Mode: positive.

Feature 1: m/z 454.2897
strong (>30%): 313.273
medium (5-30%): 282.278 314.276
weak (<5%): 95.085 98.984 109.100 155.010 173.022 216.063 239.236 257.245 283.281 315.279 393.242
lysophosphatidylethanolamine; LPE 16:0; C21H44NO7P; [M+H]+. RT = 424 s.
Peak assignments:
  282.278 C18H36NO+
  313.273 C19H37O3+

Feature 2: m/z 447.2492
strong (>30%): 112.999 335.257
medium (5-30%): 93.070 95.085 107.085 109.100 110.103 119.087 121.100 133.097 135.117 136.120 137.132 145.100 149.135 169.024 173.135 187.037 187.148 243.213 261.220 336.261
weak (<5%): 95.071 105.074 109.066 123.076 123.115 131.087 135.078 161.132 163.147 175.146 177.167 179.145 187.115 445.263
C22H40O7P+; most likely C22H39O7P as [M+H]+. No structure assigned. (p = 0.95). RT = 434 s.
Peak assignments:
  93.070 C7H9+
  95.085 C7H11+
  107.085 C8H11+
  109.066 C7H9O+
  112.999 CH6O4P+
  135.117 C10H15+
  137.132 C10H17+
  145.100 C11H13+
  161.132 C12H17+
  187.148 C14H19+
  261.220 C18H29O+
  335.257 C21H35O3+
Structure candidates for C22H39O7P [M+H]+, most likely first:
  CCC=CCC=CCC=CCCCCCCCC(=O)OCC(O)COP(=O)(O)OC (in silico), p=0.11
  CCC=CCC=CCC=CCCCCCCCC(=O)OC(CO)COP(=O)(O)OC (in silico), p=0.04
  something else, p=0.85

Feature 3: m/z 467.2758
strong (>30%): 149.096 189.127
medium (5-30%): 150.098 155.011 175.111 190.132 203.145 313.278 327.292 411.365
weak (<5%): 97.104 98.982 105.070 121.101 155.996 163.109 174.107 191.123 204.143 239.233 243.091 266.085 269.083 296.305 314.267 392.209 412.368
Unknown. RT = 461 s

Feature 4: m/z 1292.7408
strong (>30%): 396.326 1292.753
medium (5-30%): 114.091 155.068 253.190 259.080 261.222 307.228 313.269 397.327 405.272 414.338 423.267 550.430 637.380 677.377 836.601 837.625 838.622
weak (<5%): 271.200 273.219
No annotation. RT = 400 s

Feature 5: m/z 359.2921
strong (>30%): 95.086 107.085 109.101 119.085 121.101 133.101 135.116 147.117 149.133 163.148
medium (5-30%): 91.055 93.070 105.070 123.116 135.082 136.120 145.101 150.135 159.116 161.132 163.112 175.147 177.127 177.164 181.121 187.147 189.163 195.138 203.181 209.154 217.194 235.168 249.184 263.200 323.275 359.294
Ion formula C24H39O2+; adduct and structure open. (p = 1.00). RT = 530 s.
Peak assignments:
  91.055 C7H7+
  93.070 C7H9+
  95.086 C7H11+
  105.070 C8H9+
  107.085 C8H11+
  109.101 C8H13+
  119.085 C9H11+
  121.101 C9H13+
  123.116 C9H15+
  133.101 C10H13+
  135.116 C10H15+
  145.101 C11H13+
  147.117 C11H15+
  149.133 C11H17+
  159.116 C12H15+
  161.132 C12H17+
  163.112 C11H15O+
  163.148 C12H19+
  175.147 C13H19+
  177.127 C12H17O+
  177.164 C13H21+
  181.121 C11H17O2+
  189.163 C14H21+
  195.138 C12H19O2+
  209.154 C13H21O2+
  217.194 C16H25+
  235.168 C15H23O2+
  249.184 C16H25O2+
  263.200 C17H27O2+
  359.294 C24H39O2+ (precursor)

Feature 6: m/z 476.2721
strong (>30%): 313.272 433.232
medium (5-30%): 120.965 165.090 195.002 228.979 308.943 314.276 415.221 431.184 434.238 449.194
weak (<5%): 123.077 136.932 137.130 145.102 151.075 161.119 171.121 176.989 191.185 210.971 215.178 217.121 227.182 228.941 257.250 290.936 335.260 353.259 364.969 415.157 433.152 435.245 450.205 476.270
[M+Na]+ of C21H44NO7P. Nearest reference: LPE 16:0; the fit is partial. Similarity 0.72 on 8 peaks. RT = 425 s.
Peak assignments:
  195.002 C3H9NaO6P+
  313.272 C19H37O3+
  415.221 C19H37NaO6P+
  433.232 C19H39NaO7P+
  476.270 C21H44NNaO7P+ (precursor)

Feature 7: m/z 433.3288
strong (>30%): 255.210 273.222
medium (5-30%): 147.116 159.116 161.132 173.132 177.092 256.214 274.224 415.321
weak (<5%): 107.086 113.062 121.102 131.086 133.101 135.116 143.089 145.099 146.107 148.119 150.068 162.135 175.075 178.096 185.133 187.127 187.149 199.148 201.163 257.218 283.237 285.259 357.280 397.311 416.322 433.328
Ion formula C27H45O4+; adduct and structure open. (p = 1.00). RT = 559 s.
Peak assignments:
  147.116 C11H15+
  159.116 C12H15+
  161.132 C12H17+
  173.132 C13H17+
  255.210 C19H27+
  273.222 C19H29O+
  357.280 C24H37O2+
  415.321 C27H43O3+
  433.328 C27H45O4+ (precursor)

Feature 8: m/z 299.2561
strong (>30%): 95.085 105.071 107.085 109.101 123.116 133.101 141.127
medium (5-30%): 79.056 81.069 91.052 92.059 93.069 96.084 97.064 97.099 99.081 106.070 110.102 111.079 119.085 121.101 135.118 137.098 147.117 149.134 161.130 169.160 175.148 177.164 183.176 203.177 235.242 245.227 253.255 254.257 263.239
C18H35O3+; most likely C18H34O3 as [M+H]+. No structure assigned. Likely class: Fatty Acyls. (p = 0.95). RT = 563 s.
Peak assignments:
  81.069 C6H9+
  93.069 C7H9+
  95.085 C7H11+
  97.064 C6H9O+
  105.071 C8H9+
  107.085 C8H11+
  109.101 C8H13+
  111.079 C7H11O+
  119.085 C9H11+
  121.101 C9H13+
  123.116 C9H15+
  133.101 C10H13+
  141.127 C9H17O+
  147.117 C11H15+
  235.242 C17H31+
  245.227 C18H29+
Structure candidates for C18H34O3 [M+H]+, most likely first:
  10-Oxooctadecanoic acid, CCCCCCCCC(=O)CCCCCCCCC(=O)O, p=0.37
  something else, p=0.63

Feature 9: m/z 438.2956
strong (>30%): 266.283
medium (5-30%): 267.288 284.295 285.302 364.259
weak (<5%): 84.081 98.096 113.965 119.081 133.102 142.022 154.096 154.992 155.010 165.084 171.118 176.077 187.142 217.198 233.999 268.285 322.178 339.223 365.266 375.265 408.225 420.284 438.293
[M+H]+ of C21H44NO6P. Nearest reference: LPE O-16:1; the fit is partial. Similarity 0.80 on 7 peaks. RT = 448 s.
Peak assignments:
  84.081 C5H10N+
  98.096 C6H12N+
  155.010 C3H8O5P+
  266.283 C18H36N+
  284.295 C18H38NO+
  364.259 C18H39NO4P+
  438.293 C21H45NO6P+ (precursor)

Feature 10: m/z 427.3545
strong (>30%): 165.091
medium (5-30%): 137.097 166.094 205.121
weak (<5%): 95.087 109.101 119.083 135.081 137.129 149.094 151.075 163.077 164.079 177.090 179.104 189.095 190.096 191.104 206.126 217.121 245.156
Ion formula C29H47O2+; adduct and structure open. Another ion of the same compound would help confirm this. (p = 0.90). RT = 574 s.
Peak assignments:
  137.097 C9H13O+
  165.091 C10H13O2+

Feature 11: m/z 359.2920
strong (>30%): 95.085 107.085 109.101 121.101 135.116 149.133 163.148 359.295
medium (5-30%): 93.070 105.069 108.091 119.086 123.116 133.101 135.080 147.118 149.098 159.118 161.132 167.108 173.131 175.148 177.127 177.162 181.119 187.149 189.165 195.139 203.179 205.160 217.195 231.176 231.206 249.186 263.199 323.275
Ion formula C24H39O2+; adduct and structure open. (p = 1.00). RT = 506 s.
Peak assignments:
  93.070 C7H9+
  95.085 C7H11+
  105.069 C8H9+
  107.085 C8H11+
  109.101 C8H13+
  119.086 C9H11+
  121.101 C9H13+
  123.116 C9H15+
  133.101 C10H13+
  135.080 C9H11O+
  135.116 C10H15+
  149.133 C11H17+
  159.118 C12H15+
  161.132 C12H17+
  163.148 C12H19+
  175.148 C13H19+
  177.127 C12H17O+
  195.139 C12H19O2+
  203.179 C15H23+
  217.195 C16H25+
  263.199 C17H27O2+
  359.295 C24H39O2+ (precursor)

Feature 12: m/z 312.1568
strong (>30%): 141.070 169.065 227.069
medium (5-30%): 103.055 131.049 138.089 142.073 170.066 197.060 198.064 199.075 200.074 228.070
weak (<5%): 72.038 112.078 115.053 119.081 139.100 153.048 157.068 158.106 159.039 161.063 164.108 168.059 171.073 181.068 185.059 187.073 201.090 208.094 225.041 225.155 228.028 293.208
Ion formula C19H22NO3+; adduct and structure open. (p = 1.00). RT = 411 s.
Peak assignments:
  103.055 C8H7+
  131.049 C9H7O+
  141.070 C11H9+
  169.065 C12H9O+
  197.060 C13H9O2+
  199.075 C13H11O2+
  227.069 C14H11O3+

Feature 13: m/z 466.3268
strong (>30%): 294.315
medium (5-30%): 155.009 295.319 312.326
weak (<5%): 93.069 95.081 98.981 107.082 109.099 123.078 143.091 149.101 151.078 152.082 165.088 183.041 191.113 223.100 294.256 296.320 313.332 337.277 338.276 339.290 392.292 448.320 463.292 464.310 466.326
C23H49NO6P+; most likely C23H48NO6P as [M+H]+. No structure assigned. (p = 0.96). RT = 532 s.
Peak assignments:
  155.009 C3H8O5P+
  294.315 C20H40N+
  312.326 C20H42NO+
  392.292 C20H43NO4P+
  466.326 C23H49NO6P+ (precursor)
Structure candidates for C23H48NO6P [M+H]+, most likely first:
  CCCCCCCCC=CCCCCCCCCNCCOP(=O)(O)OCC(O)CO (in silico), p=0.09
  something else, p=0.91

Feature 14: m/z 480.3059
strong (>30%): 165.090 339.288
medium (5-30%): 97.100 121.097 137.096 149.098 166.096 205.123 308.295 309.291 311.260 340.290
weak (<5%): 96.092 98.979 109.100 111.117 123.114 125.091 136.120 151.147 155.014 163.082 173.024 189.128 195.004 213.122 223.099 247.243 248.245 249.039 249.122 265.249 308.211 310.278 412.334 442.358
Lipid: LPE 18:1 (C23H46NO7P, [M+H]+). RT = 443 s.
Peak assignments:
  97.100 C7H13+
  109.100 C8H13+
  111.117 C8H15+
  137.096 C9H13O+
  151.147 C11H19+
  165.090 C10H13O2+
  308.295 C20H38NO+
  339.288 C21H39O3+

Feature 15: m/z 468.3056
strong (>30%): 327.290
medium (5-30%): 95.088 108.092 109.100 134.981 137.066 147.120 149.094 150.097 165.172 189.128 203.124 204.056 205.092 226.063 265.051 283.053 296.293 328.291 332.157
Fragments are those of a lysophosphatidylethanolamine. Mass fits LPE 17:0, C22H46NO7P, as [M+H]+. RT = 451 s.
Peak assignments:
  226.063 C10H13NO3P+
  296.293 C19H38NO+
  327.290 C20H39O3+

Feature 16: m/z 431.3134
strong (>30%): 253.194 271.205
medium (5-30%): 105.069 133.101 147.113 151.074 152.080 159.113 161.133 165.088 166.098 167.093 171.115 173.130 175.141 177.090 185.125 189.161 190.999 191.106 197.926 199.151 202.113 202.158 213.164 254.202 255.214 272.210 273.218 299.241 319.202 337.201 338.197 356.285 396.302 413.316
Ion formula C27H43O4+; adduct and structure open. (p = 0.95). RT = 580 s.
Peak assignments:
  105.069 C8H9+
  133.101 C10H13+
  161.133 C12H17+
  177.090 C11H13O2+
  191.106 C12H15O2+
  213.164 C16H21+
  253.194 C19H25+
  254.202 C19H26+•
  271.205 C19H27O+

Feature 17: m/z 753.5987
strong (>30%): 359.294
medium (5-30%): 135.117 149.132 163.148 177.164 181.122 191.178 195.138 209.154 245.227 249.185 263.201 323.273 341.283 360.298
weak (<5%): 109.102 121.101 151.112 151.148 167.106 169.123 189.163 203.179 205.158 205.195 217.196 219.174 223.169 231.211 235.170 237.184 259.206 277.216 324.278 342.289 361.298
Ion formula C48H81O6+; adduct and structure open. Likely class: Steroids and steroid derivatives. (p = 1.00). RT = 530 s.
Peak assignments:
  135.117 C10H15+
  149.132 C11H17+
  163.148 C12H19+
  177.164 C13H21+
  181.122 C11H17O2+
  191.178 C14H23+
  195.138 C12H19O2+
  203.179 C15H23+
  205.158 C14H21O+
  209.154 C13H21O2+
  217.196 C16H25+
  223.169 C14H23O2+
  245.227 C18H29+
  249.185 C16H25O2+
  263.201 C17H27O2+
  323.273 C24H35+
  341.283 C24H37O+
  359.294 C24H39O2+

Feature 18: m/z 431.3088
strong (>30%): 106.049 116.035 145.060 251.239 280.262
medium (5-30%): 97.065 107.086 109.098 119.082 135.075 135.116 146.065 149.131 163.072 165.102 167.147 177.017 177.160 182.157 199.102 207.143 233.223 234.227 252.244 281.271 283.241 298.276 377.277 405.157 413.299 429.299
C22H43N2O6+; most likely C22H42N2O6 as [M+H]+. No structure assigned. (p = 0.96). RT = 442 s.
Peak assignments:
  97.065 C6H9O+
  106.049 C3H8NO3+
  107.086 C8H11+
  116.035 C4H6NO3+
  119.082 C4H11N2O2+
  135.075 C4H11N2O3+
  135.116 C10H15+
  145.060 C5H9N2O3+
  163.072 C5H11N2O4+
  165.102 C9H13N2O+
  177.160 C8H21N2O2+
  233.223 C12H29N2O2+
  280.262 C18H34NO+
  283.241 C21H31+
  413.299 C22H41N2O5+
Structure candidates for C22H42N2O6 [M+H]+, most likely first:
  N-3-hydroxy-13-methyl-hexadecanoyl glycyl-serine, CC(C)CCCCCCCCCCCC(O)CC(=O)NCC(=O)NC(CO)C(=O)O, p=0.53
  CCCCCCCCCCCCCCC(O)CC(=O)NCC(=O)NC(CO)C(=O)O (in silico), p=0.04
  something else, p=0.43

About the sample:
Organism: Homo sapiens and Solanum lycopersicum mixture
Instrument: maXis
Extract: 70/30 methanol/water, SPE Oasis HLB
Serum percent: 0
Material: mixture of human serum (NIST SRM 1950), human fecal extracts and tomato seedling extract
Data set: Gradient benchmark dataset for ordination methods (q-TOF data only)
